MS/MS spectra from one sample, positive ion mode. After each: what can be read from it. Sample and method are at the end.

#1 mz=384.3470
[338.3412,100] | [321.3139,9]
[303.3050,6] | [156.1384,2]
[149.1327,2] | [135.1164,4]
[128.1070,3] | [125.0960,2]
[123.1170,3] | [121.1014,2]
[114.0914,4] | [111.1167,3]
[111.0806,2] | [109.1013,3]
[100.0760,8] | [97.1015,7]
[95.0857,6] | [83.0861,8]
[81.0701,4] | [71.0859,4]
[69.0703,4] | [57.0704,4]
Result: Ion C23H46NO3+, likely [M+H]+ of C23H45NO3; structure open. (p = 0.95). Retention time: 1197 s.
Fragment ions: 57.0704 C4H9+; 69.0703 C5H9+; 81.0701 C6H9+; 83.0861 C6H11+; 95.0857 C7H11+; 97.1015 C7H13+; 100.0760 C5H10NO+; 303.3050 C22H39+ loss of CH7NO3; 338.3412 C22H44NO+ loss of CH2O2

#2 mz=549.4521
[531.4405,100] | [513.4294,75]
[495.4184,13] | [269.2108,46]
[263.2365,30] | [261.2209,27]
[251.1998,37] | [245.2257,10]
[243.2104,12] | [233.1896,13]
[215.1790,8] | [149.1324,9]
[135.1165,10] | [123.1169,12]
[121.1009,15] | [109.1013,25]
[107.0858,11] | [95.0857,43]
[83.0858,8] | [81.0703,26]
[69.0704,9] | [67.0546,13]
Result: Ion C34H61O5+, likely [M+H]+ of C34H60O5; structure open. (p = 0.72). Retention time: 1129 s.
Fragment ions: 67.0546 C5H7+; 69.0704 C5H9+; 81.0703 C6H9+; 83.0858 C6H11+; 95.0857 C7H11+; 107.0858 C8H11+; 109.1013 C8H13+; 121.1009 C9H13+; 123.1169 C9H15+; 135.1165 C10H15+; 149.1324 C11H17+; 215.1790 C16H23+; 233.1896 C16H25O+; 243.2104 C18H27+; 245.2257 C18H29+; 251.1998 C16H27O2+; 261.2209 C18H29O+; 263.2365 C18H31O+; 269.2108 C16H29O3+; 495.4184 C34H55O2+ loss of 3 H2O; 513.4294 C34H57O3+ loss of 2 H2O; 531.4405 C34H59O4+ loss of H2O

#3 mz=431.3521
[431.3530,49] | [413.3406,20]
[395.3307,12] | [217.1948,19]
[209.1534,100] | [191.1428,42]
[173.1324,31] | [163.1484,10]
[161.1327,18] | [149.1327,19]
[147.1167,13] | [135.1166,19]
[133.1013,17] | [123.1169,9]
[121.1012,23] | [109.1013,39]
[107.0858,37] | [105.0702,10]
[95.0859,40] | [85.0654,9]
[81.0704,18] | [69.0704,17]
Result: Ion formula C28H47O3+; adduct and structure open. (p = 1.00). Retention time: 1097 s.
Fragment ions: 69.0704 C5H9+; 81.0704 C6H9+; 85.0654 C5H9O+; 95.0859 C7H11+; 105.0702 C8H9+; 107.0858 C8H11+; 109.1013 C8H13+; 121.1012 C9H13+; 123.1169 C9H15+; 133.1013 C10H13+; 135.1166 C10H15+; 147.1167 C11H15+; 149.1327 C11H17+; 161.1327 C12H17+; 163.1484 C12H19+; 173.1324 C13H17+; 191.1428 C13H19O+; 209.1534 C13H21O2+; 217.1948 C16H25+; 395.3307 C28H43O+ loss of 2 H2O; 413.3406 C28H45O2+ loss of H2O; 431.3530 C28H47O3+ precursor

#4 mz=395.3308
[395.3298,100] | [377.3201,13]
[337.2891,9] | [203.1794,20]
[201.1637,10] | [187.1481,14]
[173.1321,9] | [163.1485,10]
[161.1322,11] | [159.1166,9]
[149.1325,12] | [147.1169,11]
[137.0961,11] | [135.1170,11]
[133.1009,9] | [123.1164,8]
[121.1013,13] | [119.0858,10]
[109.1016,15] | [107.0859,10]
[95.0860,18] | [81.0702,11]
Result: Ion formula C28H43O+; adduct and structure open. (p = 0.99). Retention time: 1160 s.
Fragment ions: 81.0702 C6H9+; 95.0860 C7H11+; 107.0859 C8H11+; 109.1016 C8H13+; 119.0858 C9H11+; 121.1013 C9H13+; 123.1164 C9H15+; 133.1009 C10H13+; 135.1170 C10H15+; 137.0961 C9H13O+; 147.1169 C11H15+; 149.1325 C11H17+; 159.1166 C12H15+; 161.1322 C12H17+; 163.1485 C12H19+; 173.1321 C13H17+; 187.1481 C14H19+; 201.1637 C15H21+; 203.1794 C15H23+; 337.2891 C25H37+ loss of C3H6O; 377.3201 C28H41+ loss of H2O; 395.3298 C28H43O+ precursor

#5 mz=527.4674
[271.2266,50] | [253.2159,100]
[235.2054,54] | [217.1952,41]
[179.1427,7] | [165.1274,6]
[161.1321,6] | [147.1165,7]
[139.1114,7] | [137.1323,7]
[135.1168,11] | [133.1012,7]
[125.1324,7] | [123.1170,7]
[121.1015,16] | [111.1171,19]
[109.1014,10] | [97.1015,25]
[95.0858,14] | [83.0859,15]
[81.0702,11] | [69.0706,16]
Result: Best ion formula, uncertain: C32H63O5+. (p = 0.89). Retention time: 1255 s.
Fragment ions: 69.0706 C5H9+; 81.0702 C6H9+; 83.0859 C6H11+; 95.0858 C7H11+; 97.1015 C7H13+; 109.1014 C8H13+; 111.1171 C8H15+; 121.1015 C9H13+; 123.1170 C9H15+; 125.1324 C9H17+; 133.1012 C10H13+; 135.1168 C10H15+; 137.1323 C10H17+; 139.1114 C9H15O+; 147.1165 C11H15+; 161.1321 C12H17+; 165.1274 C11H17O+; 179.1427 C12H19O+; 217.1952 C16H25+; 235.2054 C16H27O+; 253.2159 C16H29O2+; 271.2266 C16H31O3+

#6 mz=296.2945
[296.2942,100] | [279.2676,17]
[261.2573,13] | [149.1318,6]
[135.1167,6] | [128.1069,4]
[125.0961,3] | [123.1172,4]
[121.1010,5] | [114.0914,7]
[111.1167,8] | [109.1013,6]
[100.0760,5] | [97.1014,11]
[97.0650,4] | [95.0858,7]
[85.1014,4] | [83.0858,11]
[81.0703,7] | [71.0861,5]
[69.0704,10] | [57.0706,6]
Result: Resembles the [M+H]+ spectrum of FA 22:1 amide (m/z 338.3417); the precursor differs by -C3H6. Likely C19H37NO, observed as [M+H]+. Probably C3H6 fewer (shorter chain); the site is not known. Retention time: 1193 s.
Fragment ions: 57.0706 C4H9+; 69.0704 C5H9+; 71.0861 C5H11+; 81.0703 C6H9+; 83.0858 C6H11+; 85.1014 C6H13+; 95.0858 C7H11+; 97.0650 C6H9O+; 97.1014 C7H13+; 100.0760 C5H10NO+; 109.1013 C8H13+; 111.1167 C8H15+; 114.0914 C6H12NO+; 121.1010 C9H13+; 123.1172 C9H15+; 125.0961 C8H13O+; 128.1069 C7H14NO+; 135.1167 C10H15+; 149.1318 C11H17+; 261.2573 C19H33+ loss of H2O + NH3; 279.2676 C19H35O+ loss of NH3; 296.2942 C19H38NO+ precursor

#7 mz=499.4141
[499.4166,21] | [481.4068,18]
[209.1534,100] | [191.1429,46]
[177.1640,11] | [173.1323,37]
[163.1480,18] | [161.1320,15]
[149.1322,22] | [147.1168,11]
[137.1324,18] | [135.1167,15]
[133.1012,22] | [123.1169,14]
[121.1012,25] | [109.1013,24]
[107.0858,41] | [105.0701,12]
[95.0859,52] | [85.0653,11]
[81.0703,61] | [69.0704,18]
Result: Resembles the [M+H]+ spectrum of Uvaol (CC1CCC2(CO)CCC3(C)C(=CCC4C5(C)CCC(O)C(C)(C)C5CCC43C)C2C1C, m/z 443.3884); the precursor differs by +C3H4O. Likely C33H54O3, observed as [M+H]+. The link is tentative. Retention time: 1235 s.
Fragment ions: 69.0704 C5H9+; 81.0703 C6H9+; 85.0653 C5H9O+; 95.0859 C7H11+; 105.0701 C8H9+; 107.0858 C8H11+; 109.1013 C8H13+; 121.1012 C9H13+; 123.1169 C9H15+; 133.1012 C10H13+; 135.1167 C10H15+; 137.1324 C10H17+; 147.1168 C11H15+; 149.1322 C11H17+; 161.1320 C12H17+; 163.1480 C12H19+; 173.1323 C13H17+; 177.1640 C13H21+; 191.1429 C13H19O+; 499.4166 C33H55O3+ precursor

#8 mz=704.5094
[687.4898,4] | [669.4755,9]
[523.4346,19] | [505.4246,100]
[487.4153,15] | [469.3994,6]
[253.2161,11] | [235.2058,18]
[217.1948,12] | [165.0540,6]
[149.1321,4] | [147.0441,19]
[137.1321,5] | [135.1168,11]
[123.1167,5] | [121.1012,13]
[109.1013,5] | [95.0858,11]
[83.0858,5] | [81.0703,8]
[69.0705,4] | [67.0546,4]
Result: Ion C41H70NO8+, likely [M+NH4]+ of C41H66O8; structure open. (p = 0.96). Retention time: 1216 s.
Fragment ions: 69.0705 C5H9+; 81.0703 C6H9+; 83.0858 C6H11+; 95.0858 C7H11+; 109.1013 C8H13+; 121.1012 C9H13+; 123.1167 C9H15+; 135.1168 C10H15+; 137.1321 C10H17+; 147.0441 C9H7O2+; 165.0540 C9H9O3+; 217.1948 C16H25+; 235.2058 C16H27O+; 253.2161 C16H29O2+; 487.4153 C32H55O3+; 505.4246 C32H57O4+; 523.4346 C32H59O5+

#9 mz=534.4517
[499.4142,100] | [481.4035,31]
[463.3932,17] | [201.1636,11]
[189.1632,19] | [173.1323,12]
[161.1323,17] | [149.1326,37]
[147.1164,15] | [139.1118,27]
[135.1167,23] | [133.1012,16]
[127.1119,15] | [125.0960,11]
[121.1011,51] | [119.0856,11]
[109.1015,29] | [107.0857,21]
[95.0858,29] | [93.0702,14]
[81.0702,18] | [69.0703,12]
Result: Ion formula C33H60NO4+; adduct and structure open. (p = 0.92). Retention time: 1184 s.
Fragment ions: 69.0703 C5H9+; 81.0702 C6H9+; 93.0702 C7H9+; 95.0858 C7H11+; 107.0857 C8H11+; 109.1015 C8H13+; 119.0856 C9H11+; 121.1011 C9H13+; 125.0960 C8H13O+; 127.1119 C8H15O+; 133.1012 C10H13+; 135.1167 C10H15+; 139.1118 C9H15O+; 147.1164 C11H15+; 149.1326 C11H17+; 161.1323 C12H17+; 173.1323 C13H17+; 189.1632 C14H21+; 201.1636 C15H21+; 463.3932 C33H51O+ loss of H9NO3; 481.4035 C33H53O2+ loss of 2 H2O + NH3; 499.4142 C33H55O3+ loss of H2O + NH3

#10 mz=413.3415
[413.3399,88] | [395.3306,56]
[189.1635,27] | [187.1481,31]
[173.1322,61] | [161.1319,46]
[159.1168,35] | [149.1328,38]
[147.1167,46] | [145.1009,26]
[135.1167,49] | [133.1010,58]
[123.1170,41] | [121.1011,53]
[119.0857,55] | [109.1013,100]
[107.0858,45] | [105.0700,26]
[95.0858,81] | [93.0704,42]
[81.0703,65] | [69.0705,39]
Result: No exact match. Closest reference: 24(S)-hydroxycholesterol, CC(C)C(O)CCC(C)C1CCC2C3CC=C4CC(O)CCC4(C)C3CCC12C ([M+H-H2O]+ 385.3465), shifted by +27.9949 (+CO). That gives C28H45O2+. The link is tentative. Retention time: 1169 s.
Fragment ions: 69.0705 C5H9+; 81.0703 C6H9+; 93.0704 C7H9+; 95.0858 C7H11+; 105.0700 C8H9+; 107.0858 C8H11+; 109.1013 C8H13+; 119.0857 C9H11+; 121.1011 C9H13+; 123.1170 C9H15+; 133.1010 C10H13+; 135.1167 C10H15+; 145.1009 C11H13+; 147.1167 C11H15+; 149.1328 C11H17+; 159.1168 C12H15+; 161.1319 C12H17+; 173.1322 C13H17+; 187.1481 C14H19+; 189.1635 C14H21+; 395.3306 C28H43O+ loss of H2O; 413.3399 C28H45O2+ precursor

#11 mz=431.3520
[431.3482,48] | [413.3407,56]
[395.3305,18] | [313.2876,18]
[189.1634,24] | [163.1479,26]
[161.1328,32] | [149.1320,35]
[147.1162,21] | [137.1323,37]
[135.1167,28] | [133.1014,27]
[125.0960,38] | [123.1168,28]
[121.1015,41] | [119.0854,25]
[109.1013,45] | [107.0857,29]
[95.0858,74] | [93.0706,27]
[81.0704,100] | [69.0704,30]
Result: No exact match. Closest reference: 24(S)-hydroxycholesterol, CC(C)C(O)CCC(C)C1CCC2C3CC=C4CC(O)CCC4(C)C3CCC12C ([M+H-H2O]+ 385.3465), shifted by +46.0055 (+CH2O2). That gives C28H47O3+. Treat the relationship as a lead only. Retention time: 1160 s.
Fragment ions: 69.0704 C5H9+; 81.0704 C6H9+; 93.0706 C7H9+; 95.0858 C7H11+; 107.0857 C8H11+; 109.1013 C8H13+; 119.0854 C9H11+; 121.1015 C9H13+; 123.1168 C9H15+; 133.1014 C10H13+; 135.1167 C10H15+; 137.1323 C10H17+; 147.1162 C11H15+; 149.1320 C11H17+; 161.1328 C12H17+; 163.1479 C12H19+; 189.1634 C14H21+; 413.3407 C28H45O2+ loss of H2O; 431.3482 C28H47O3+ precursor

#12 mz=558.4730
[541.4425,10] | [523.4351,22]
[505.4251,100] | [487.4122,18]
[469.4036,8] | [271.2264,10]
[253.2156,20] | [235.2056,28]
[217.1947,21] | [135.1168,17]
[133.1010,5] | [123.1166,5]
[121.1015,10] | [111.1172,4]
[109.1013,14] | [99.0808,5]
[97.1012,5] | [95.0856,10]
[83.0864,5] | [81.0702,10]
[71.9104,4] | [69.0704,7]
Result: Ion C32H64NO6+, likely [M+NH4]+ of C32H60O6; structure open. (p = 0.96). Retention time: 1164 s.
Possible structures for C32H60O6 [M+NH4]+ (probability): Malyngolide dimer, CCCCCCCCCC1(CO)CCC(C)C(=O)OC(CO)(CCCCCCCCC)CCC(C)C(=O)O1, p=0.15; none of these, p=0.85
Fragment ions: 69.0704 C5H9+; 81.0702 C6H9+; 83.0864 C6H11+; 95.0856 C7H11+; 97.1012 C7H13+; 99.0808 C6H11O+; 109.1013 C8H13+; 111.1172 C8H15+; 121.1015 C9H13+; 123.1166 C9H15+; 133.1010 C10H13+; 135.1168 C10H15+; 217.1947 C16H25+; 235.2056 C16H27O+; 253.2156 C16H29O2+; 271.2264 C16H31O3+; 469.4036 C32H53O2+ loss of H11NO4; 505.4251 C32H57O4+ loss of 2 H2O + NH3; 523.4351 C32H59O5+ loss of H2O + NH3

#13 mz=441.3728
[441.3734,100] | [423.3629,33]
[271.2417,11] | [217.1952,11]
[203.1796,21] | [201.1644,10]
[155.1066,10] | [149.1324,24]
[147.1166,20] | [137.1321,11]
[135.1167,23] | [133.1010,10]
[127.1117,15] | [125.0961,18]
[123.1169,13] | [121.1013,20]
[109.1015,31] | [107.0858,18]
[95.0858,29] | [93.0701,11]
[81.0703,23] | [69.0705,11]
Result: Ion formula C30H49O2+; adduct and structure open. Class: Prenol lipids. (p = 1.00). Retention time: 1129 s.
Fragment ions: 69.0705 C5H9+; 81.0703 C6H9+; 93.0701 C7H9+; 95.0858 C7H11+; 107.0858 C8H11+; 109.1015 C8H13+; 121.1013 C9H13+; 123.1169 C9H15+; 125.0961 C8H13O+; 127.1117 C8H15O+; 133.1010 C10H13+; 135.1167 C10H15+; 137.1321 C10H17+; 147.1166 C11H15+; 149.1324 C11H17+; 155.1066 C9H15O2+; 201.1644 C15H21+; 203.1796 C15H23+; 217.1952 C16H25+; 271.2417 C20H31+; 423.3629 C30H47O+ loss of H2O; 441.3734 C30H49O2+ precursor

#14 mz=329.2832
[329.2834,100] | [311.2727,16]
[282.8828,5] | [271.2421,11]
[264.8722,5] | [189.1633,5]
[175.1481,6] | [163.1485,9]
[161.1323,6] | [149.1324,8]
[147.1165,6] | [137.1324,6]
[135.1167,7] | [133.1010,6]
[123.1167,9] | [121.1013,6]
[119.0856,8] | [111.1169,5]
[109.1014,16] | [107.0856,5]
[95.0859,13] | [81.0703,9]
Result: Ion formula C23H37O+; adduct and structure open. (p = 0.99). Retention time: 1238 s.
Fragment ions: 81.0703 C6H9+; 95.0859 C7H11+; 107.0856 C8H11+; 109.1014 C8H13+; 111.1169 C8H15+; 119.0856 C9H11+; 121.1013 C9H13+; 123.1167 C9H15+; 133.1010 C10H13+; 135.1167 C10H15+; 137.1324 C10H17+; 147.1165 C11H15+; 149.1324 C11H17+; 161.1323 C12H17+; 163.1485 C12H19+; 175.1481 C13H19+; 189.1633 C14H21+; 271.2421 C20H31+ loss of C3H6O; 311.2727 C23H35+ loss of H2O; 329.2834 C23H37O+ precursor

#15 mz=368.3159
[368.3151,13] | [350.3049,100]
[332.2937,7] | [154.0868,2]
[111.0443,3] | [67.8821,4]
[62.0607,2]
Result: Ion formula C22H42NO3+; adduct and structure open. (p = 1.00). Retention time: 1101 s.
Fragment ions: 350.3049 C22H40NO2+ loss of H2O; 368.3151 C22H42NO3+ precursor

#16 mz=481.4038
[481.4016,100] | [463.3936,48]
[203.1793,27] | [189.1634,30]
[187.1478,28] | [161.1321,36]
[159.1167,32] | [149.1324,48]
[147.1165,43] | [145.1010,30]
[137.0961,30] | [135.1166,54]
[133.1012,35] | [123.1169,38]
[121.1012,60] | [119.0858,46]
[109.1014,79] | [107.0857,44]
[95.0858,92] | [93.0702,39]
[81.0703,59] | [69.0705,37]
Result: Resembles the [M+H-2H2O]+ spectrum of Protopanaxadiol (CC(C)=CCCC(C)(O)C1CCC2(C)C1C(O)CC1C3(C)CCC(O)C(C)(C)C3CCC12C, m/z 425.3778); the precursor differs by +C3H4O. That gives C33H53O2+. The scaffold is a hypothesis. Retention time: 1198 s.
Fragment ions: 69.0705 C5H9+; 81.0703 C6H9+; 93.0702 C7H9+; 95.0858 C7H11+; 107.0857 C8H11+; 109.1014 C8H13+; 119.0858 C9H11+; 121.1012 C9H13+; 123.1169 C9H15+; 133.1012 C10H13+; 135.1166 C10H15+; 137.0961 C9H13O+; 145.1010 C11H13+; 147.1165 C11H15+; 149.1324 C11H17+; 159.1167 C12H15+; 161.1321 C12H17+; 187.1478 C14H19+; 189.1634 C14H21+; 203.1793 C15H23+; 481.4016 C33H53O2+ precursor

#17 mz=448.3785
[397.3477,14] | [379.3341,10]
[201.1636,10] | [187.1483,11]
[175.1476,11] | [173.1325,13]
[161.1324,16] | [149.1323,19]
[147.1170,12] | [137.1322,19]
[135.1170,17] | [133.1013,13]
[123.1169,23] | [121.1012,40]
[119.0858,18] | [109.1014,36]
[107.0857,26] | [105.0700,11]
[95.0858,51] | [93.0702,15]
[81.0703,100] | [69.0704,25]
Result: Ion C28H50NO3+, likely [M+NH4]+ of C28H46O3; structure open. (p = 0.85). Retention time: 1207 s.
Fragment ions: 69.0704 C5H9+; 81.0703 C6H9+; 93.0702 C7H9+; 95.0858 C7H11+; 105.0700 C8H9+; 107.0857 C8H11+; 109.1014 C8H13+; 119.0858 C9H11+; 121.1012 C9H13+; 123.1169 C9H15+; 133.1013 C10H13+; 135.1170 C10H15+; 137.1322 C10H17+; 147.1170 C11H15+; 149.1323 C11H17+; 161.1324 C12H17+; 173.1325 C13H17+; 175.1476 C13H19+; 187.1483 C14H19+; 201.1636 C15H21+

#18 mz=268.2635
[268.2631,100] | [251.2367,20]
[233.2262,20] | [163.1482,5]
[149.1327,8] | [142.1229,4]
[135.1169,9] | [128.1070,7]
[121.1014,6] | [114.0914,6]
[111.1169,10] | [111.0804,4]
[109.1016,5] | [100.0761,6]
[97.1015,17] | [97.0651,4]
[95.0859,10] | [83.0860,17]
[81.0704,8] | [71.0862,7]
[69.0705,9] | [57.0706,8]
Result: Ion formula C17H34NO+; adduct and structure open. (p = 0.99). Retention time: 1112 s.
Fragment ions: 57.0706 C4H9+; 69.0705 C5H9+; 71.0862 C5H11+; 81.0704 C6H9+; 83.0860 C6H11+; 95.0859 C7H11+; 97.0651 C6H9O+; 97.1015 C7H13+; 100.0761 C5H10NO+; 109.1016 C8H13+; 111.0804 C7H11O+; 111.1169 C8H15+; 114.0914 C6H12NO+; 121.1014 C9H13+; 128.1070 C7H14NO+; 135.1169 C10H15+; 142.1229 C8H16NO+; 233.2262 C17H29+ loss of H2O + NH3; 251.2367 C17H31O+ loss of NH3; 268.2631 C17H34NO+ precursor

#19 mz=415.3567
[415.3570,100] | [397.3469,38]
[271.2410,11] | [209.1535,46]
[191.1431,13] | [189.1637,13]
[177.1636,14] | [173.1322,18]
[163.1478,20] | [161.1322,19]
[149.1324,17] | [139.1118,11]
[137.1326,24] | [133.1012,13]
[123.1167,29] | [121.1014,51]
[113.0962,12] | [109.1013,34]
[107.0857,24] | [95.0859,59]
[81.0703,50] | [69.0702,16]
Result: Ion formula C28H47O2+; adduct and structure open. (p = 1.00). Retention time: 1136 s.
Fragment ions: 69.0702 C5H9+; 81.0703 C6H9+; 95.0859 C7H11+; 107.0857 C8H11+; 109.1013 C8H13+; 113.0962 C7H13O+; 121.1014 C9H13+; 123.1167 C9H15+; 133.1012 C10H13+; 137.1326 C10H17+; 139.1118 C9H15O+; 149.1324 C11H17+; 161.1322 C12H17+; 163.1478 C12H19+; 173.1322 C13H17+; 177.1636 C13H21+; 189.1637 C14H21+; 191.1431 C13H19O+; 209.1535 C13H21O2+; 397.3469 C28H45O+ loss of H2O; 415.3570 C28H47O2+ precursor

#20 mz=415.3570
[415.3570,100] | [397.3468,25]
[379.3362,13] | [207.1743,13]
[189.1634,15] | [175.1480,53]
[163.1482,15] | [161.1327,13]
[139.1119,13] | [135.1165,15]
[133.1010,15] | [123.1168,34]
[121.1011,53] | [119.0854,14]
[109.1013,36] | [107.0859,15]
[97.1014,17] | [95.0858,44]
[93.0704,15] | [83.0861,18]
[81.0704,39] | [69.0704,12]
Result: Ion formula C28H47O2+; adduct and structure open. (p = 1.00). Retention time: 1205 s.
Fragment ions: 69.0704 C5H9+; 81.0704 C6H9+; 83.0861 C6H11+; 93.0704 C7H9+; 95.0858 C7H11+; 97.1014 C7H13+; 107.0859 C8H11+; 109.1013 C8H13+; 119.0854 C9H11+; 121.1011 C9H13+; 123.1168 C9H15+; 133.1010 C10H13+; 135.1165 C10H15+; 139.1119 C9H15O+; 161.1327 C12H17+; 163.1482 C12H19+; 175.1480 C13H19+; 189.1634 C14H21+; 207.1743 C14H23O+; 379.3362 C28H43+ loss of 2 H2O; 397.3468 C28H45O+ loss of H2O; 415.3570 C28H47O2+ precursor

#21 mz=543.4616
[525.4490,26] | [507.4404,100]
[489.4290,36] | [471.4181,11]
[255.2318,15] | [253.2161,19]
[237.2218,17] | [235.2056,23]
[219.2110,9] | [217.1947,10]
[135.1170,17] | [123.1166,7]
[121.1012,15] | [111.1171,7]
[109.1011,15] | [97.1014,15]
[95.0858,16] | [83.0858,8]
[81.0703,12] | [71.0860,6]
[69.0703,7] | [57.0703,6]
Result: Ion C32H63O6+, likely [M+H]+ of C32H62O6; structure open. (p = 0.97). Retention time: 1149 s.
Fragment ions: 57.0703 C4H9+; 69.0703 C5H9+; 71.0860 C5H11+; 81.0703 C6H9+; 83.0858 C6H11+; 95.0858 C7H11+; 97.1014 C7H13+; 109.1011 C8H13+; 111.1171 C8H15+; 121.1012 C9H13+; 123.1166 C9H15+; 135.1170 C10H15+; 217.1947 C16H25+; 219.2110 C16H27+; 235.2056 C16H27O+; 237.2218 C16H29O+; 253.2161 C16H29O2+; 255.2318 C16H31O2+; 489.4290 C32H57O3+ loss of 3 H2O; 507.4404 C32H59O4+ loss of 2 H2O

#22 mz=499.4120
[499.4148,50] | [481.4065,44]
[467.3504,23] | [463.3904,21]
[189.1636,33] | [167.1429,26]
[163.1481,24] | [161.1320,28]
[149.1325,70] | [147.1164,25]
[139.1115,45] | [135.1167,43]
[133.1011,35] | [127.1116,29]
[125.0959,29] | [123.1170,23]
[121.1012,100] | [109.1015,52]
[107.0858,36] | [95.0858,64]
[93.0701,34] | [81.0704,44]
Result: Ion formula C33H55O3+; adduct and structure open. (p = 0.97). Retention time: 1199 s.
Fragment ions: 81.0704 C6H9+; 93.0701 C7H9+; 95.0858 C7H11+; 107.0858 C8H11+; 109.1015 C8H13+; 121.1012 C9H13+; 123.1170 C9H15+; 125.0959 C8H13O+; 127.1116 C8H15O+; 133.1011 C10H13+; 135.1167 C10H15+; 139.1115 C9H15O+; 147.1164 C11H15+; 149.1325 C11H17+; 161.1320 C12H17+; 163.1481 C12H19+; 167.1429 C11H19O+; 189.1636 C14H21+; 499.4148 C33H55O3+ precursor

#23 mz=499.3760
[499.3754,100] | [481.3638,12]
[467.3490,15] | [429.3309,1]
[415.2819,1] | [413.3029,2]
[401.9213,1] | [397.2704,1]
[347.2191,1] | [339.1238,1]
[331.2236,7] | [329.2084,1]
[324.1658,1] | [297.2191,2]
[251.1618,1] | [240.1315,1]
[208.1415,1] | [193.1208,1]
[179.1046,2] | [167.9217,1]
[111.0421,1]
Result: Ion C30H52NaO4+, likely [M+Na]+ of C30H52O4; structure open. (p = 0.85). Retention time: 1152 s.
Fragment ions: 111.0421 C4H8NaO2+; 179.1046 C9H16NaO2+; 193.1208 C10H18NaO2+; 251.1618 C13H24NaO3+; 297.2191 C19H30NaO+; 329.2084 C19H30NaO3+; 331.2236 C19H32NaO3+; 347.2191 C19H32NaO4+; 397.2704 C24H38NaO3+; 413.3029 C25H42NaO3+ loss of C5H10O; 415.2819 C24H40NaO4+ loss of C6H12; 467.3490 C29H48NaO3+ loss of CH4O; 481.3638 C30H50NaO3+ loss of H2O; 499.3754 C30H52NaO4+ precursor

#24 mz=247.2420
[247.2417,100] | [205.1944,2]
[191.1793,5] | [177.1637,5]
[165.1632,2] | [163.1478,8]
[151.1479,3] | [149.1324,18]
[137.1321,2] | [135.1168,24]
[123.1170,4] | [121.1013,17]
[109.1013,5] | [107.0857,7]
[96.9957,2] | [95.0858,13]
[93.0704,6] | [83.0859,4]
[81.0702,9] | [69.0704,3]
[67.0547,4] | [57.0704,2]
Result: Ion formula C18H31+; adduct and structure open. (p = 1.00). Retention time: 1148 s.
Fragment ions: 57.0704 C4H9+; 67.0547 C5H7+; 69.0704 C5H9+; 81.0702 C6H9+; 83.0859 C6H11+; 93.0704 C7H9+; 95.0858 C7H11+; 107.0857 C8H11+; 109.1013 C8H13+; 121.1013 C9H13+; 123.1170 C9H15+; 135.1168 C10H15+; 137.1321 C10H17+; 149.1324 C11H17+ loss of C7H14; 151.1479 C11H19+ loss of C7H12; 163.1478 C12H19+ loss of C6H12; 165.1632 C12H21+ loss of C6H10; 177.1637 C13H21+ loss of C5H10; 191.1793 C14H23+ loss of C4H8; 205.1944 C15H25+ loss of C3H6; 247.2417 C18H31+ precursor

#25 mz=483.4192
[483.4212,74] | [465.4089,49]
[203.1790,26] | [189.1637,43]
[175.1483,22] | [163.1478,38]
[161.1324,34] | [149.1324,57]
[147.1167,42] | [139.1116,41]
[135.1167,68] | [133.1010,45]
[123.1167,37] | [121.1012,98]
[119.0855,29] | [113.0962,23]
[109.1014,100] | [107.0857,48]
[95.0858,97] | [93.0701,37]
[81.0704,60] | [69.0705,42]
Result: Ion formula C33H55O2+; adduct and structure open. (p = 0.97). Retention time: 1228 s.
Fragment ions: 69.0705 C5H9+; 81.0704 C6H9+; 93.0701 C7H9+; 95.0858 C7H11+; 107.0857 C8H11+; 109.1014 C8H13+; 113.0962 C7H13O+; 119.0855 C9H11+; 121.1012 C9H13+; 123.1167 C9H15+; 133.1010 C10H13+; 135.1167 C10H15+; 139.1116 C9H15O+; 147.1167 C11H15+; 149.1324 C11H17+; 161.1324 C12H17+; 163.1478 C12H19+; 175.1483 C13H19+; 189.1637 C14H21+; 203.1790 C15H23+; 465.4089 C33H53O+ loss of H2O; 483.4212 C33H55O2+ precursor

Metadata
Source: Solanum
Instrument: Q Exactive Plus
Preparation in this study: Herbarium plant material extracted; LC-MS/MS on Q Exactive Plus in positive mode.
Study design: Herbarium leaf specimens from 15 Solanum species were profiled by untargeted LC-MS/MS. The design is a survey of species chemistry, with no treatment groups.
Run details: method: positive mode, Q Exactive Plus; material: herbarium plant specimen
Data set: RFA Herbarium Solanum samples 2018
Tags: Solanum, Herbarium
MassIVE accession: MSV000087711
